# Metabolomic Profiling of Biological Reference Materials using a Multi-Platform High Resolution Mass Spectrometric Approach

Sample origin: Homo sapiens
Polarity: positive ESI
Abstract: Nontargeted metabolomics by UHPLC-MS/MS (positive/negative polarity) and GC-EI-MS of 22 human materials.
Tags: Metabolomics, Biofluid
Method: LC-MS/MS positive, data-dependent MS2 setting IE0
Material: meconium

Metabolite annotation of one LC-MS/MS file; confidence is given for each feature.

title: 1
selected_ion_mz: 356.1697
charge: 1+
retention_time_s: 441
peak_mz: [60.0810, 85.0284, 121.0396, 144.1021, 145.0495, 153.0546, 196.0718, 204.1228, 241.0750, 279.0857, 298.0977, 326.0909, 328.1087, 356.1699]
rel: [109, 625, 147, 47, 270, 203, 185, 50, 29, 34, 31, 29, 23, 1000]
ion: ["C3H10N+", "C4H5O2+", null, "C7H14NO2+", "C6H9O4+", "C8H9O3+", null, "C9H18NO4+", null, "C14H15O6+ (C3H11NO lost)", null, null, null, "precursor"]
Assignment: Composition C17H26NO7+; not identified further.

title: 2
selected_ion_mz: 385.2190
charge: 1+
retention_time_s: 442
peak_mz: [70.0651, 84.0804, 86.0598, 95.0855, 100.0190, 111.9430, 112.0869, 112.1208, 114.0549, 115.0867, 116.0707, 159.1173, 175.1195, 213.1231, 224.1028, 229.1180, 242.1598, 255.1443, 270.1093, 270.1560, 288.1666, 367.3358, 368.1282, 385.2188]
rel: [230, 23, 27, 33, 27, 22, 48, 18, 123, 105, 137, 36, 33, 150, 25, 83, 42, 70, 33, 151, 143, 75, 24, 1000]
ion: ["C4H8N+", "C5H10N+", "C4H8NO+", "C7H11+", null, null, "C5H10N3+", null, "C5H8NO2+", "C5H11N2O+", "C5H10NO2+", "C12H15+", "C6H15N4O2+", "C10H17N2O3+", "C10H14N3O3+", "C10H17N2O4+", null, "C11H19N4O3+", "C11H16N3O5+", "C11H20N5O3+", "C11H22N5O4+ (C5H7NO lost)", null, null, "precursor"]
Assignment: Ion C16H29N6O5+, likely [M+H]+ of C16H28N6O5; structure open.

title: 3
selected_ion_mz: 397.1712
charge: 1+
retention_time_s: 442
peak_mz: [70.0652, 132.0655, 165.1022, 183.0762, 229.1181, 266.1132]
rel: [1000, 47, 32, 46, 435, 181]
ion: ["C4H8N+", "C5H10NO3+", null, "C8H11N2O3+", "C10H17N2O4+", "C12H16N3O4+"]
Assignment: Ion C17H25N4O7+, likely [M+H]+ of C17H24N4O7; structure open.
Ranked candidates for C17H24N4O7 [M+H]+: O=C1CCC(C(=O)NCC(=O)N2CCCC2C(=O)N2CC(O)CC2C(=O)O)N1 (in silico) 17% | not listed 83%

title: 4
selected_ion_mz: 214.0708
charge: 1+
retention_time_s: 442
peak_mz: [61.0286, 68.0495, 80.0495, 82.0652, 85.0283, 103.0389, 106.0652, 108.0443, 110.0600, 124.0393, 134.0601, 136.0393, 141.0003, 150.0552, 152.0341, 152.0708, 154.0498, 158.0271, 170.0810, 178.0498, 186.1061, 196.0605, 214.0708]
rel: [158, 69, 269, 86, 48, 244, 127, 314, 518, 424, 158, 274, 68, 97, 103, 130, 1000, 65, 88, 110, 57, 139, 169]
ion: ["C2H5O2+", "C4H6N+", "C5H6N+", "C5H8N+", "C4H5O2+", "C4H7O3+", "C7H8N+", "C6H6NO+", "C6H8NO+", "C6H6NO2+ (C3H6O3 lost)", "C8H8NO+ (CH4O4 lost)", "C7H6NO2+ (C2H6O3 lost)", null, "C8H8NO2+ (CH2O2 + H2O lost)", "C7H6NO3+ (C2H6O2 lost)", "C8H10NO2+ (CH2O3 lost)", "C7H8NO3+ (C2H4O2 lost)", null, "C8H12NO3+ (CO2 lost)", "C9H8NO3+ (2 H2O lost)", null, "C9H10NO4+ (H2O lost)", "precursor"]
Assignment: Composition C9H12NO5+; not identified further.

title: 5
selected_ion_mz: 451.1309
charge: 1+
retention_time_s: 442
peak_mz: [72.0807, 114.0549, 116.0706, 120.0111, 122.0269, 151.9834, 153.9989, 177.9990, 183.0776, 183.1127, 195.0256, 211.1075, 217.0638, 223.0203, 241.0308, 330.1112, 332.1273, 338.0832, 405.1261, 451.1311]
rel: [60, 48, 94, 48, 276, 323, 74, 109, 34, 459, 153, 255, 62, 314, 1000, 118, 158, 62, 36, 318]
ion: ["C4H10N+", "C5H8NO2+", "C5H10NO2+", "C3H6NO2S+", "C3H8NO2S+", null, null, null, null, "C9H15N2O2+", null, "C10H15N2O3+", null, null, null, "C13H20N3O5S+", "C13H22N3O5S+", "C11H20N3O5S2+", null, "precursor"]
Assignment: Ion C16H27N4O7S2+, likely [M+H]+ of C16H26N4O7S2; structure open.
Ranked candidates for C16H26N4O7S2 [M+H]+: CC(C)C(NC(=O)C1CCC(=O)N1)C(=O)NC(CSSCC(N)C(=O)O)C(=O)O (in silico) 17% | not listed 83%
